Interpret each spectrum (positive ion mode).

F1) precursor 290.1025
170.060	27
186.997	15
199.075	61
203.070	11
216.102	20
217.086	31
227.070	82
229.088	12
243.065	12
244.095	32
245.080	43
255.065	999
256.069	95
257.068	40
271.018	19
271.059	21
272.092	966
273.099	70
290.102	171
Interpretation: Composition C15H16NO5+; not identified further. Eluted at 191 s.
Annotated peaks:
m/z 199.075 C13H11O2+ (loss of C2H5NO3)
m/z 227.070 C14H11O3+ (loss of CH5NO2)
m/z 245.080 C14H13O4+ (loss of CH3NO)
m/z 255.065 C15H11O4+ (loss of H2O + NH3)
m/z 272.092 C15H14NO4+ (loss of H2O)
m/z 290.102 C15H16NO5+ precursor

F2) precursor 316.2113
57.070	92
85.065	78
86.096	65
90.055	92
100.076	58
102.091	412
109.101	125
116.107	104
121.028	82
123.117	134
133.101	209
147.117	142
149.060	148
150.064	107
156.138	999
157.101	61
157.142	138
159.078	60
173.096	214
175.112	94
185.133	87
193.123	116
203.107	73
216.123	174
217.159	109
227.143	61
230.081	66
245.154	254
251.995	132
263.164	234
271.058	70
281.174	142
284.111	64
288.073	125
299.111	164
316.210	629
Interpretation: Composition C16H30NO5+; not identified further. Eluted at 190 s.
Annotated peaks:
m/z 57.070 C4H9+
m/z 85.065 C5H9O+
m/z 109.101 C8H13+
m/z 121.028 C7H5O2+
m/z 123.117 C9H15+
m/z 133.101 C10H13+
m/z 147.117 C11H15+
m/z 149.060 C9H9O2+
m/z 156.138 C9H18NO+
m/z 157.101 C12H13+
m/z 173.096 C12H13O+
m/z 185.133 C14H17+
m/z 203.107 C13H15O2+
m/z 216.123 C10H18NO4+
m/z 217.159 C15H21O+ (loss of CH9NO4)
m/z 227.143 C16H19O+ (loss of H11NO4)
m/z 245.154 C16H21O2+ (loss of H9NO3)
m/z 263.164 C16H23O3+ (loss of 2 H2O + NH3)
m/z 281.174 C16H25O4+ (loss of H2O + NH3)
m/z 316.210 C16H30NO5+ precursor

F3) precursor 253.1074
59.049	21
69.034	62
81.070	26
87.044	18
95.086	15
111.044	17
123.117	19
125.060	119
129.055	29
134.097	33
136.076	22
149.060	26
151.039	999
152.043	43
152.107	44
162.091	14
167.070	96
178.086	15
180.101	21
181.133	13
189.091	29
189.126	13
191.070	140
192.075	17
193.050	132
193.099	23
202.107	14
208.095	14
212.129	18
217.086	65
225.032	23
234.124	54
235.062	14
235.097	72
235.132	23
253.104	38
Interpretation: C13H17O5+; most likely C13H16O5 as [M+H]+. No structure assigned. Class: Organooxygen compounds. Eluted at 191 s.
Annotated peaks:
m/z 69.034 C4H5O+
m/z 125.060 C7H9O2+
m/z 151.039 C8H7O3+
m/z 167.070 C9H11O3+ (loss of C4H6O2)
m/z 191.070 C11H11O3+ (loss of C2H6O2)
m/z 193.050 C10H9O4+ (loss of C3H8O)
m/z 217.086 C13H13O3+ (loss of 2 H2O)
m/z 235.097 C13H15O4+ (loss of H2O)

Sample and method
Species: Alternaria
Acquired on: Q Exactive
Time: 3 weeks
Method: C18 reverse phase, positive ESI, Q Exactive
Material: fungal culture extract
Extract: ethyl acetate
Study: Chemical and Genetic Fungal Diversity
Keywords: LCMS, ALTERNARIA
MassIVE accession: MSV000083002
